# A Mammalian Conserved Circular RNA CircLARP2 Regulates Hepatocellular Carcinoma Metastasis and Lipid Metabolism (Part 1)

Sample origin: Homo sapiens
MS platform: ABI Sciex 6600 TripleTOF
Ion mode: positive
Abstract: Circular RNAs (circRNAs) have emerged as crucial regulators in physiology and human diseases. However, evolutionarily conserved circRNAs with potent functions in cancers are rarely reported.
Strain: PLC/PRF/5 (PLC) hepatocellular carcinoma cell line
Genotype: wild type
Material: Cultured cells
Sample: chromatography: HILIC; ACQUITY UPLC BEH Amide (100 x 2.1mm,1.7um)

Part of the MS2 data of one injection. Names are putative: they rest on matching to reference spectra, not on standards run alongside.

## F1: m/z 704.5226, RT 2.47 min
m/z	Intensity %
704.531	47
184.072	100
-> Likely formula C38H74NO8P ([M+H]+, ion C38H75NO8P+). Likely class: Glycerophospholipids. (p = 1.00).
Peak formulas, by exact mass: 184.072 C5H15NO4P+

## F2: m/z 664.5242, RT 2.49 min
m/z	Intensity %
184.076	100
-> [M+H]+ of PC O-28:0, C36H74NO7P. (p = 0.92).
Peak formulas, by exact mass: 184.076 C12H10NO+

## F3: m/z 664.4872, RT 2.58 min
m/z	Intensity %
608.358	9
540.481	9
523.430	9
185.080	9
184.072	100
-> Fragments are those of a phosphatidylcholine. Mass fits PC 27:0, C35H70NO8P, as [M+H]+.
Peak formulas, by exact mass: 185.080 C9H13O4+; 184.072 C5H15NO4P+

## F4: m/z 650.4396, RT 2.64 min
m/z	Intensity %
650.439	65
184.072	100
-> The ion is C33H65NO9P+. Likely class: Glycerophospholipids. (p = 1.00).
Peak formulas, by exact mass: 650.439 precursor; 184.072 C5H15NO4P+

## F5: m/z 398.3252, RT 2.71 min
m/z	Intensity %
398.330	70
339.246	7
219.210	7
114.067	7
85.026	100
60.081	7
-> Not annotated.

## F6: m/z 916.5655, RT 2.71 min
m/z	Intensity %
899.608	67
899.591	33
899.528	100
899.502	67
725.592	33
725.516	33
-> Unassigned.

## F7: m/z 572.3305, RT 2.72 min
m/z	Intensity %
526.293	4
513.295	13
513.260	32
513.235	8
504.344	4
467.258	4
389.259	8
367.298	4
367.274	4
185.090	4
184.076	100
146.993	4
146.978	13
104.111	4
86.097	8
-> The ion is C27H52NNaO8P+. Likely class: Glycerophospholipids. (p = 0.96).
Peak formulas, by exact mass: 526.293 C25H46NNaO7P+ (C2H6O lost); 513.260 C24H43NaO8P+ (C3H9N lost); 184.076 C12H10NO+; 86.097 C5H12N+

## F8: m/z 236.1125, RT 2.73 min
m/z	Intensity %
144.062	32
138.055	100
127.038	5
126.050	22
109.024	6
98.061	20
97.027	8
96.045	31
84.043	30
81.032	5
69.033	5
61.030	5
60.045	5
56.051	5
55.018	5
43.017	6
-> Likely formula C9H17NO6 ([M+H]+, ion C9H18NO6+). Likely class: Organooxygen compounds. (p = 0.92).
Ranked candidates for C9H17NO6 [M+H]+: Methyl 2-acetamido-2-deoxy-glucopyranoside, COC1OC(CO)C(O)C(O)C1NC(C)=O, p=0.15; COC1C(O)C(CO)OC(O)C1NC(C)=O, p=0.08; COC1C(CO)OC(O)C(NC(C)=O)C1O, p=0.03; none of these, p=0.74
Peak formulas, by exact mass: 138.055 C7H8NO2+ (C2H10O4 lost); 127.038 C6H7O3+ (C3H11NO3 lost); 98.061 C5H8NO+ (C4H10O5 lost); 97.027 C5H5O2+ (C4H13NO4 lost); 96.045 C5H6NO+ (C4H12O5 lost); 84.043 C4H6NO+ (C5H12O5 lost); 69.033 C4H5O+ (C5H13NO5 lost); 60.045 C2H6NO+ (C7H12O5 lost); 56.051 C3H6N+ (C6H12O6 lost); 55.018 C3H3O+ (C6H15NO5 lost); 43.017 C2H3O+ (C7H15NO5 lost)

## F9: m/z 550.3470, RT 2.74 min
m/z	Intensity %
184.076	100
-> The ion is C27H53NO8P+. Likely class: Glycerophospholipids. (p = 0.98).
Ranked candidates for C27H53NO8P [M+H]+: CCCCCCCCC=CCCCCCCCC(=O)OC(COC=O)COP(=O)(O)OCC[N+](C)(C)C, p=0.07; CCCCCCCCC=CCCCCCCCC(=O)OCC(COP(=O)(O)OCC[N+](C)(C)C)OC=O, p=0.06; none of these, p=0.87
Peak formulas, by exact mass: 184.076 C12H10NO+

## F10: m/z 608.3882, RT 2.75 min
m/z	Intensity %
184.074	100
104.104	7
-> The ion is C30H59NO9P+. Likely class: Glycerophospholipids. (p = 0.96)

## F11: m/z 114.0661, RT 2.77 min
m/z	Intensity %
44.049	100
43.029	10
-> The ion is C4H8N3O+. May be an in-source fragment. (p = 1.00).
Peak formulas, by exact mass: 44.049 C2H6N+ (C2H2N2O lost)

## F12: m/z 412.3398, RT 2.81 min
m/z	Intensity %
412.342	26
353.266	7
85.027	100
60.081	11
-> CAR 17:1, C24H45NO4, [M+H]+; acylcarnitine by its class-specific fragments. The chain is known only by its carbons and double bonds.
Peak formulas, by exact mass: 412.342 precursor; 353.266 C21H37O4+ (C3H9N lost); 85.027 C4H5O2+; 60.081 C3H10N+

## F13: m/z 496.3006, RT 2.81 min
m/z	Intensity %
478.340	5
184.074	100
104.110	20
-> [M+H]+ of PC 15:0, C23H46NO8P. (p = 0.91)

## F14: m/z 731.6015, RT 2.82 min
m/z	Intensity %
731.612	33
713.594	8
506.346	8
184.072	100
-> The ion is C41H84N2O6P+. Likely class: Sphingolipids. (p = 0.94).
Peak formulas, by exact mass: 731.612 precursor; 713.594 C41H82N2O5P+ (H2O lost); 184.072 C5H15NO4P+

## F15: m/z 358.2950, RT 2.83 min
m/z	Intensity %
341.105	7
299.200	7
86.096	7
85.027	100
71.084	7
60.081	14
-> The ion is C20H40NO4+. Likely class: Fatty Acyls. (p = 1.00).
Peak formulas, by exact mass: 86.096 C5H12N+; 85.027 C4H5O2+; 71.084 C5H11+; 60.081 C3H10N+

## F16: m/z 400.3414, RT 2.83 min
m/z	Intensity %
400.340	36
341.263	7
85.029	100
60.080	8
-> The ion is C23H46NO4+. Likely class: Fatty Acyls. (p = 1.00).
Peak formulas, by exact mass: 400.340 precursor; 85.029 C4H5O2+; 60.080 C3H10N+

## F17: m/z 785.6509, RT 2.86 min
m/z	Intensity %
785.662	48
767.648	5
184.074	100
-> sphingomyelin; SM 40:2;O2; C45H89N2O6P; [M+H]+. Sum composition; the individual chains are not resolved.
Peak formulas, by exact mass: 767.648 C45H88N2O5P+ (H2O lost)

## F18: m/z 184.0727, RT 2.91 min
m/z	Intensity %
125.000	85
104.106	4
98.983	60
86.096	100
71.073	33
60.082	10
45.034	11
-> The ion is C5H15NO4P+. May be an in-source fragment. (p = 1.00).
Peak formulas, by exact mass: 125.000 C2H6O4P+ (C3H9N lost); 104.106 C5H14NO+ (HPO3 lost); 98.983 H4O4P+ (C5H11N lost); 86.096 C5H12N+ (H3PO4 lost); 60.082 C3H10N+ (C2H5O4P lost); 45.034 C2H5O+ (C3H10NO3P lost)

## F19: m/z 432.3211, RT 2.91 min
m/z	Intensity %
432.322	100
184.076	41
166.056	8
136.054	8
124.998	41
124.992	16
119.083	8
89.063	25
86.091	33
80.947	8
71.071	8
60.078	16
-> No confident match or formula.

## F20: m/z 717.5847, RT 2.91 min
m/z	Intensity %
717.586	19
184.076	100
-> [M+H]+ of SM 35:1;O2, C40H81N2O6P. (p = 0.96).
Peak formulas, by exact mass: 717.586 precursor; 184.076 C12H10NO+

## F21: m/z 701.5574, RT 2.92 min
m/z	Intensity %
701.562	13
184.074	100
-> [M+H]+ of SM 34:2;O2, C39H77N2O6P. (p = 0.99)

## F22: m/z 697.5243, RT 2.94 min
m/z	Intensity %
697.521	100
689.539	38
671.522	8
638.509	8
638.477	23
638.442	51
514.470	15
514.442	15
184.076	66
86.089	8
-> The ion is C37H75N2NaO6P+. Another ion of the same compound would help confirm this. (p = 0.92).
Peak formulas, by exact mass: 697.521 precursor; 184.076 C12H10NO+

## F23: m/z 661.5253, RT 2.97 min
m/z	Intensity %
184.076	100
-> Likely formula C36H73N2O6P ([M+H]+, ion C36H74N2O6P+). Likely class: Sphingolipids. (p = 0.99).
Peak formulas, by exact mass: 184.076 C12H10NO+

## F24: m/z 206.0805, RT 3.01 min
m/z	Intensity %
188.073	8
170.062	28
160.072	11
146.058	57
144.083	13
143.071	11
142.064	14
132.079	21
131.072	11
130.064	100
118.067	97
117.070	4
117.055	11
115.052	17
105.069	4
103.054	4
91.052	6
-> [M+H]+ of Indolelactic acid (C11H11NO3); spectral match. O=C(O)C(O)Cc1c[nH]c2ccccc12. Belongs to Indoles and derivatives.
Peak formulas, by exact mass: 142.064 C10H8N+ (CH2O2 + H2O lost); 132.079 C9H10N+ (C2H2O3 lost); 130.064 C9H8N+ indolylmethyl (quinolinium); 117.070 C9H9+ (C2H3NO3 lost); 117.055 C5H9O3+ (C6H3N lost); 105.069 C8H9+ (C3H3NO3 lost); 103.054 C8H7+ (C3H5NO3 lost)

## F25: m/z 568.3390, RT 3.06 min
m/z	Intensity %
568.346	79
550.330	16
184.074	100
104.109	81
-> [M+H]+ of LPC 22:6, C30H50NO7P; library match, given at the level the spectrum supports. Compound class: lysophosphatidylcholine.
Peak formulas, by exact mass: 550.330 C30H49NO6P+ (H2O lost)
